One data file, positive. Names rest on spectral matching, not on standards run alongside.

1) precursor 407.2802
strong (>30%): 353.2498 [C24H33O2+ loss of 3 H2O] 371.2596 [C24H35O3+ loss of 2 H2O] 389.2685 [C24H37O4+ loss of H2O]
medium (5-30%): 145.0998 211.1472 [C16H19+] 335.2375 [C24H31O+ loss of H8O4] 354.2527 372.2637 390.2746 407.2745
Best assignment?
Composition C24H39O5+; not identified further. Likely class: Steroids and steroid derivatives. (p = 1.00). RT 3.8 min.

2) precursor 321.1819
strong (>30%): 126.0916 [C7H12NO+] 136.0746 148.0767 [C9H10NO+] 150.0914 [C9H12NO+] 168.1023 [C9H14NO2+] 178.0880 [C10H12NO2+] 293.1857 [C16H25N2O3+ loss of CO] 303.1725 [C17H23N2O3+ loss of H2O] 321.1812 [C17H25N2O4+ precursor]
medium (5-30%): 304.1772
What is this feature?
Likely formula C17H24N2O4 ([M+H]+, ion C17H25N2O4+). (p = 0.82). RT 3.8 min.

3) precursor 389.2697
strong (>30%): 353.2464 [C24H33O2+ loss of 2 H2O] 371.2588 [C24H35O3+ loss of H2O] 389.2705 [C24H37O4+ precursor]
medium (5-30%): 197.1348 211.1498 [C16H19+] 345.1381 354.2527 372.2653 387.2041 387.2535
Identity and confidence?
Composition C24H37O4+; not identified further. Likely class: Steroids and steroid derivatives. (p = 0.99). RT 3.8 min.
Structure candidates for C24H36O4 [M+H]+, most likely first: 0.13 3,12-Diketocholanic acid, CC(CCC(=O)O)C1CCC2C3CCC4CC(=O)CCC4(C)C3CC(=O)C12C; 0.87 something else

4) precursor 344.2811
strong (>30%): 308.2598 [C19H34NO2+ loss of 2 H2O] 309.2671 326.2719 [C19H36NO3+ loss of H2O]
medium (5-30%): 82.0645 [C5H8N+] 93.0681 112.0738 273.2218 [C19H29O+ loss of H9NO3] 278.2494 [C18H32NO+ loss of CH6O3] 290.2503 [C19H32NO+ loss of 3 H2O] 327.2690
Which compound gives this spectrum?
Composition C19H38NO4+; not identified further. (p = 1.00). RT 4.1 min.

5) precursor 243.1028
strong (>30%): 107.0499 [C7H7O+ hydroxybenzyl] 123.0447 [C7H7O2+] 133.0648 [C9H9O+] 243.1030 [C15H15O3+ precursor]
medium (5-30%): 149.0617
weak (<5%): 105.0688 [C8H9+] 131.0353 134.0679 211.1026 211.1876
Which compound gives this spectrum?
Putatively Equol (C15H14O3, [M+H]+): Oc1ccc(C2COc3cc(O)ccc3C2)cc1. (Phenylpropanoids and polyketides / Isoflavonoids). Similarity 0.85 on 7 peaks. RT 4.3 min.

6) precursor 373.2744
strong (>30%): 355.2637 [C24H35O2+ loss of H2O] 373.2733 [C24H37O3+ precursor]
medium (5-30%): 133.1018 [C10H13+] 157.1025 [C12H13+] 159.1158 173.1349 353.2500 356.2687 371.1841 371.2552
What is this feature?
Composition C24H37O3+; not identified further. Likely class: Steroids and steroid derivatives. (p = 0.94). RT 4.4 min.

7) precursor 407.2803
strong (>30%): 353.2484 [C24H33O2+ loss of 3 H2O] 371.2588 [C24H35O3+ loss of 2 H2O] 389.2690 [C24H37O4+ loss of H2O] 405.2677
medium (5-30%): 197.1327 [C15H17+] 307.2429 [C23H31+] 351.2300 369.2426 387.2542 407.2787 [C24H39O5+ precursor]
Best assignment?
Composition C24H39O5+; not identified further. Likely class: Steroids and steroid derivatives. (p = 1.00). RT 4.5 min.

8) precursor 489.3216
strong (>30%): 159.1182 [C12H15+] 161.1328 [C12H17+] 371.2617 [C24H35O3+] 425.3059 [C28H41O3+ loss of CH2O2 + H2O] 443.3191 [C28H43O4+ loss of CH2O2] 453.3029 [C29H41O4+ loss of 2 H2O] 471.3126 [C29H43O5+ loss of H2O] 489.3208 [C29H45O6+ precursor]
medium (5-30%): 173.1328 [C13H17+] 435.2930 [C29H39O3+ loss of 3 H2O]
What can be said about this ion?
Composition C29H45O6+; not identified further. (p = 0.98). RT 4.6 min.

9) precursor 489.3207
strong (>30%): 353.2502 [C24H33O2+] 371.2588 [C24H35O3+] 372.2621 453.3002 [C29H41O4+ loss of 2 H2O]
medium (5-30%): 159.1164 [C12H15+] 173.1332 [C13H17+] 425.3074 [C28H41O3+ loss of CH2O2 + H2O] 443.3168 [C28H43O4+ loss of CH2O2] 471.3123 [C29H43O5+ loss of H2O] 489.3203 [C29H45O6+ precursor]
Identity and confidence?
Composition C29H45O6+; not identified further. (p = 0.98). RT 4.6 min.

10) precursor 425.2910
strong (>30%): 353.2501 [C24H33O2+ loss of H8O4] 371.2563 [C24H35O3+ loss of 3 H2O] 389.2708 [C24H37O4+ loss of 2 H2O] 425.2933 [C24H41O6+ precursor]
medium (5-30%): 185.1358 227.1791 [C17H23+] 372.2645 390.2711 407.2830 [C24H39O5+ loss of H2O] 423.2664
Annotation?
Likely formula C24H40O6 ([M+H]+, ion C24H41O6+). Likely class: Steroids and steroid derivatives. (p = 0.93). RT 4.6 min.

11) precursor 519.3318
strong (>30%): 145.1015 [C11H13+] 175.1499 [C13H19+] 437.3036 [C29H41O3+ loss of CH6O4] 455.3192 [C29H43O4+ loss of CH2O2 + H2O] 462.2630 465.3006 [C30H41O4+ loss of 3 H2O] 483.3089 [C30H43O5+ loss of 2 H2O] 501.3193 [C30H45O6+ loss of H2O] 517.3193 519.3351 [C30H47O7+ precursor]
Which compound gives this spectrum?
Composition C30H47O7+; not identified further. (p = 0.93). RT 4.6 min.

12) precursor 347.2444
strong (>30%): 275.2017 [C18H27O2+ loss of H8O4] 293.2132 [C18H29O3+ loss of 3 H2O] 311.2224 [C18H31O4+ loss of 2 H2O]
medium (5-30%): 247.2064 [C17H27O+] 257.1910 [C18H25O+ loss of H10O5] 265.2131 276.2011 294.2150 309.2650 312.2257
Best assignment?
Likely formula C18H34O6 ([M+H]+, ion C18H35O6+). Likely class: Fatty Acyls. (p = 0.97). RT 4.7 min.
Structure candidates for C18H34O6 [M+H]+, most likely first: 0.46 Phloionic acid, O=C(O)CCCCCCCC(O)C(O)CCCCCCCC(=O)O; 0.03 13-(2,3-dihydroxycyclopentyl)-6,7-dihydroxytridecanoic acid, O=C(O)CCCCC(O)C(O)CCCCCCC1CCC(O)C1O; 0.51 something else

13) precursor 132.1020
strong (>30%): 86.0954 [C5H12N+ loss of CH2O2] 132.1024 [C6H14NO2+ precursor]
weak (<5%): 90.9020 113.9636 121.0307 128.0416
Which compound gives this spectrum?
Likely formula C6H13NO2 ([M+H]+, ion C6H14NO2+). Likely class: Carboxylic acids and derivatives. (p = 0.99). RT 4.7 min.
Structure candidates for C6H13NO2 [M+H]+, most likely first: 0.21 Isoleucine, CCC(C)C(N)C(=O)O; 0.05 Leucine, CC(C)CC(N)C(=O)O; 0.74 something else

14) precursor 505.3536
strong (>30%): 355.2633 [C24H35O2+] 373.2762 [C24H37O3+]
medium (5-30%): 159.1169 [C12H15+] 199.1499 [C15H19+] 356.2645 374.2797 408.3131 469.3331 [C30H45O4+ loss of 2 H2O] 487.3442 [C30H47O5+ loss of H2O] 503.3292
What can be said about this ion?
Composition C30H49O6+; not identified further. Likely class: Steroids and steroid derivatives. (p = 0.99). RT 4.7 min.
Structure candidates for C30H48O6 [M+H]+, most likely first: 0.04 Myrianthic acid, CC1CCC2(C(=O)O)CCC3(C)C(=CCC4C5(C)CC(O)C(O)C(C)(CO)C5CCC43C)C2C1(C)O; 0.03 Clethric acid, CC1CCC2(C(=O)O)CCC3(C)C(=CCC4C5(C)CCC(O)C(CO)(CO)C5CCC43C)C2C1(C)O; 0.03 Arjungenin, CC1(C)CCC2(C(=O)O)CCC3(C)C(=CCC4C5(C)CC(O)C(O)C(C)(CO)C5CCC43C)C2C1O; 0.90 something else

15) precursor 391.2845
strong (>30%): 353.2471 355.2625 [C24H35O2+ loss of 2 H2O] 371.2556 373.2747 [C24H37O3+ loss of H2O] 389.2702
medium (5-30%): 213.1642 [C16H21+] 335.2441 337.2543 [C24H33O+ loss of 3 H2O] 356.2672 391.2847 [C24H39O4+ precursor]
Identity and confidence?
Composition C24H39O4+; not identified further. Likely class: Steroids and steroid derivatives. (p = 1.00). RT 4.8 min.

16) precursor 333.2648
strong (>30%): 279.2328 [C18H31O2+ loss of 3 H2O] 297.2433 [C18H33O3+ loss of 2 H2O]
medium (5-30%): 81.0686 95.0854 [C7H11+] 109.1018 [C8H13+] 243.2115 [C18H27+ loss of H10O5] 261.2232 [C18H29O+ loss of H8O4] 280.2377 298.2505 333.2665 [C18H37O5+ precursor]
Annotation?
Likely formula C18H36O5 ([M+H]+, ion C18H37O5+). Likely class: Fatty Acyls. (p = 0.98). RT 4.8 min.

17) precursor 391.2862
strong (>30%): 355.2643 [C24H35O2+ loss of 2 H2O] 373.2743 [C24H37O3+ loss of H2O]
medium (5-30%): 161.1328 [C12H17+] 309.2598 [C23H33+ loss of CH6O4] 337.2520 [C24H33O+ loss of 3 H2O] 356.2674 371.2609 374.2780 389.2699 391.2859 [C24H39O4+ precursor]
Which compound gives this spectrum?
Composition C24H39O4+; not identified further. Likely class: Steroids and steroid derivatives. (p = 1.00). RT 4.8 min.

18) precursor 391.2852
strong (>30%): 355.2640 [C24H35O2+ loss of 2 H2O] 373.2744 [C24H37O3+ loss of H2O]
medium (5-30%): 159.1164 [C12H15+] 337.2561 [C24H33O+ loss of 3 H2O] 353.2509 356.2685 371.2601 374.2791 389.2668 391.2856 [C24H39O4+ precursor]
What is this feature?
Composition C24H39O4+; not identified further. Likely class: Steroids and steroid derivatives. (p = 1.00). RT 4.8 min.

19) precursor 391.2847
strong (>30%): 353.2512 355.2644 [C24H35O2+ loss of 2 H2O] 371.2612 373.2752 [C24H37O3+ loss of H2O] 389.2681 391.2804
medium (5-30%): 145.1020 [C11H13+] 147.1174 [C11H15+] 337.2527 [C24H33O+ loss of 3 H2O] 374.2769
Best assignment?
Composition C24H39O4+; not identified further. Likely class: Steroids and steroid derivatives. (p = 1.00). RT 4.9 min.

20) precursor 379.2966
strong (>30%): 361.2863 [C22H37N2O2+ loss of H2O] 379.2964 [C22H39N2O3+ precursor]
medium (5-30%): 344.2601 [C22H34NO2+ loss of H2O + NH3] 362.2903
weak (<5%): 147.0809 [C10H11O+] 163.0759 [C10H11O2+] 175.0763 [C11H11O2+] 245.1914 [C17H25O+] 273.1867 345.2652
Identity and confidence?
Likely formula C22H38N2O3 ([M+H]+, ion C22H39N2O3+). (p = 0.80). RT 5.1 min.

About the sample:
Source: Mus musculus
Mass spectrometer: maXis
Sample: extract: ethanol-water (9:1); treatment: normal chow diet; strain: C57Bl/6; method: reverse phase C18, ESI positive, maXis Impact HD; antibiotics: none; material: feces; health: NASH, CD8KO; genotype: Cd8a knockout; time: 6 months
Study: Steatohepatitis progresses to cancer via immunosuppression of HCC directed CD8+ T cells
